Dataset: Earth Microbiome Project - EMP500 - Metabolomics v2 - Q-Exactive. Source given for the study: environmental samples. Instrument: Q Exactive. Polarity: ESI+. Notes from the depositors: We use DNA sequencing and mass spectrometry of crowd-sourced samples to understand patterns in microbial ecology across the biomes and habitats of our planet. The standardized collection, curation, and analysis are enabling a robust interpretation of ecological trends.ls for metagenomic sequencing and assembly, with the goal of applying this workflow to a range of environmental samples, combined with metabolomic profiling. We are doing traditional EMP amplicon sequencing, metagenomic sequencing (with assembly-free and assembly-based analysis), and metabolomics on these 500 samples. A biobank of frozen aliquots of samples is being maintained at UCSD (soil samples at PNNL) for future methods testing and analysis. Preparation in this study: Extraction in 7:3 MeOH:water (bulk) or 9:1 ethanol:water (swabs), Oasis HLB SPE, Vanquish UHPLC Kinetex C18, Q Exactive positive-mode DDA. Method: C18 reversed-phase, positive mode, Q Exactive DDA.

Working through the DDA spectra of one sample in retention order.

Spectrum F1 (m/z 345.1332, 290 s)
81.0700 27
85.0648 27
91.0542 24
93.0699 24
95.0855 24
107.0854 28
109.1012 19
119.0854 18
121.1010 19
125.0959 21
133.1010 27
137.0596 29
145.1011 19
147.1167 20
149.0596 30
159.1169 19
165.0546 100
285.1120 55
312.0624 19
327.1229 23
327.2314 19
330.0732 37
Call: Ion formula C19H21O6+; adduct and structure open. Confidence 0.99.
Peaks: 81.0700 C6H9+; 85.0648 C5H9O+; 91.0542 C7H7+; 93.0699 C7H9+; 95.0855 C7H11+; 107.0854 C8H11+; 109.1012 C8H13+; 119.0854 C9H11+; 125.0959 C8H13O+; 137.0596 C8H9O2+; 145.1011 C11H13+; 147.1167 C11H15+; 149.0596 C9H9O2+; 159.1169 C12H15+; 165.0546 C9H9O3+; 285.1120 C17H17O4+ loss of C2H4O2; 327.1229 C19H19O5+ loss of H2O

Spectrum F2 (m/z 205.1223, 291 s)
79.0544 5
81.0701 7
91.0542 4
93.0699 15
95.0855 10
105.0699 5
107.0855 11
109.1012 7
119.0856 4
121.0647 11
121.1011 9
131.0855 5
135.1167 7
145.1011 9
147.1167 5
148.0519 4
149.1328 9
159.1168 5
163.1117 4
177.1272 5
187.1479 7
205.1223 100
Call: Ion formula C13H17O2+; adduct and structure open. Confidence 0.95.
Peaks: 79.0544 C6H7+; 81.0701 C6H9+; 91.0542 C7H7+; 93.0699 C7H9+; 95.0855 C7H11+; 105.0699 C8H9+; 107.0855 C8H11+ loss of C5H6O2; 109.1012 C8H13+ loss of C5H4O2; 119.0856 C9H11+ loss of C4H6O2; 121.0647 C8H9O+ loss of C5H8O; 131.0855 C10H11+ loss of C3H6O2; 145.1011 C11H13+ loss of C2H4O2; 147.1167 C11H15+ loss of C2H2O2; 148.0519 C9H8O2+•; 149.1328 C11H17+ loss of C2O2; 159.1168 C12H15+ loss of CH2O2; 163.1117 C11H15O+ loss of C2H2O; 177.1272 C12H17O+ loss of CO; 205.1223 C13H17O2+ (precursor)

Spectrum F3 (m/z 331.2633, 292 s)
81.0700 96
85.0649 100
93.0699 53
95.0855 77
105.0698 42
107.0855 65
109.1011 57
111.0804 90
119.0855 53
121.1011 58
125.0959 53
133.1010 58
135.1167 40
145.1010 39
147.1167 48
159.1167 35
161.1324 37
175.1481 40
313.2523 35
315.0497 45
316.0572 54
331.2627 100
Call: Ion formula C22H35O2+; adduct and structure open. Confidence 1.00.
Peaks: 81.0700 C6H9+; 85.0649 C5H9O+; 93.0699 C7H9+; 95.0855 C7H11+; 105.0698 C8H9+; 107.0855 C8H11+; 109.1011 C8H13+; 111.0804 C7H11O+; 119.0855 C9H11+; 125.0959 C8H13O+; 145.1010 C11H13+; 147.1167 C11H15+; 159.1167 C12H15+; 161.1324 C12H17+; 175.1481 C13H19+; 313.2523 C22H33O+ loss of H2O; 331.2627 C22H35O2+ (precursor)

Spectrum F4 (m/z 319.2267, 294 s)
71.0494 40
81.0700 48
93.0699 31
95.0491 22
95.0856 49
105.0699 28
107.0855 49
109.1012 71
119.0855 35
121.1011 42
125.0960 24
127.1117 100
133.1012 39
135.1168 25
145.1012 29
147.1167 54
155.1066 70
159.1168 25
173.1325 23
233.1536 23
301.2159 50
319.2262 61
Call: Ion formula C20H31O3+; adduct and structure open. Confidence 1.00.
Peaks: 71.0494 C4H7O+; 81.0700 C6H9+; 93.0699 C7H9+; 95.0491 C6H7O+; 95.0856 C7H11+; 105.0699 C8H9+; 107.0855 C8H11+; 109.1012 C8H13+; 119.0855 C9H11+; 125.0960 C8H13O+; 127.1117 C8H15O+; 145.1012 C11H13+; 147.1167 C11H15+; 155.1066 C9H15O2+; 159.1168 C12H15+; 173.1325 C13H17+; 233.1536 C15H21O2+ loss of C5H10O; 301.2159 C20H29O2+ loss of H2O; 319.2262 C20H31O3+ (precursor)

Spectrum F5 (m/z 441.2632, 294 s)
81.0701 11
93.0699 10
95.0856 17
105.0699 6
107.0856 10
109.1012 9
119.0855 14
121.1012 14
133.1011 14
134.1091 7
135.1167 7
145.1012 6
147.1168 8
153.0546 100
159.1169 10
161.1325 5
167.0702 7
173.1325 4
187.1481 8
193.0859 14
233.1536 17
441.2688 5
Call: Ion formula C27H37O5+; adduct and structure open. Confidence 0.99.
Peaks: 81.0701 C6H9+; 93.0699 C7H9+; 95.0856 C7H11+; 105.0699 C8H9+; 107.0856 C8H11+; 109.1012 C8H13+; 119.0855 C9H11+; 145.1012 C11H13+; 147.1168 C11H15+; 153.0546 C8H9O3+; 159.1169 C12H15+; 161.1325 C12H17+; 167.0702 C9H11O3+; 173.1325 C13H17+; 187.1481 C14H19+; 193.0859 C11H13O3+; 233.1536 C15H21O2+; 441.2688 C27H37O5+ (precursor)

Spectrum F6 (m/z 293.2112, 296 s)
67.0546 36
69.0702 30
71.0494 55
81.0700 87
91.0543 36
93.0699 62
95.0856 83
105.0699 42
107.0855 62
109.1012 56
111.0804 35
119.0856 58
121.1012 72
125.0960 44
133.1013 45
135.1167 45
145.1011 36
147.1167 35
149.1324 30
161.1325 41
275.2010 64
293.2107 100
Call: Ion formula C18H29O3+; adduct and structure open. Class: Fatty Acyls. Confidence 1.00.
Peaks: 67.0546 C5H7+; 69.0702 C5H9+; 71.0494 C4H7O+; 81.0700 C6H9+; 91.0543 C7H7+; 93.0699 C7H9+; 95.0856 C7H11+; 105.0699 C8H9+; 107.0855 C8H11+; 109.1012 C8H13+; 111.0804 C7H11O+; 119.0856 C9H11+; 125.0960 C8H13O+; 145.1011 C11H13+; 147.1167 C11H15+; 149.1324 C11H17+; 161.1325 C12H17+; 275.2010 C18H27O2+ loss of H2O; 293.2107 C18H29O3+ (precursor)

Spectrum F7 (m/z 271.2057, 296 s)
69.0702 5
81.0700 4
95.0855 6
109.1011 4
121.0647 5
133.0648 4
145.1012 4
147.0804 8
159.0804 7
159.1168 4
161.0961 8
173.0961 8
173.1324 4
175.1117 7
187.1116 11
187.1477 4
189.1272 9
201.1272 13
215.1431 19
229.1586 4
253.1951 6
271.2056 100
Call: Ion formula C19H27O+; adduct and structure open. Confidence 1.00.
Peaks: 69.0702 C5H9+; 81.0700 C6H9+; 95.0855 C7H11+; 109.1011 C8H13+; 121.0647 C8H9O+; 133.0648 C9H9O+; 145.1012 C11H13+; 147.0804 C10H11O+; 159.0804 C11H11O+; 159.1168 C12H15+; 161.0961 C11H13O+; 173.0961 C12H13O+ loss of C7H14; 173.1324 C13H17+ loss of C6H10O; 175.1117 C12H15O+ loss of C7H12; 187.1116 C13H15O+ loss of C6H12; 187.1477 C14H19+ loss of C5H8O; 189.1272 C13H17O+ loss of C6H10; 201.1272 C14H17O+ loss of C5H10; 215.1431 C15H19O+ loss of C4H8; 229.1586 C16H21O+ loss of C3H6; 253.1951 C19H25+ loss of H2O; 271.2056 C19H27O+ (precursor)

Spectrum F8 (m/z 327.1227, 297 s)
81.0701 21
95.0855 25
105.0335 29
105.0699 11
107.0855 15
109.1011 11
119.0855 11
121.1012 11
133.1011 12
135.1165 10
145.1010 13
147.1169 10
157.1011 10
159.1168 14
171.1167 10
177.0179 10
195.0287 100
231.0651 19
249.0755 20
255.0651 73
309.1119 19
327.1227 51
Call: Ion formula C19H19O5+; adduct and structure open. May be an in-source fragment. Confidence 0.98.
Peaks: 81.0701 C6H9+; 95.0855 C7H11+; 105.0335 C7H5O+; 105.0699 C8H9+; 107.0855 C8H11+; 109.1011 C8H13+; 119.0855 C9H11+; 145.1010 C11H13+; 147.1169 C11H15+; 157.1011 C12H13+; 159.1168 C12H15+; 171.1167 C13H15+; 177.0179 C9H5O4+; 195.0287 C9H7O5+; 231.0651 C13H11O4+ loss of C6H8O; 249.0755 C13H13O5+ loss of C6H6; 255.0651 C15H11O4+ loss of C4H8O; 309.1119 C19H17O4+ loss of H2O; 327.1227 C19H19O5+ (precursor)
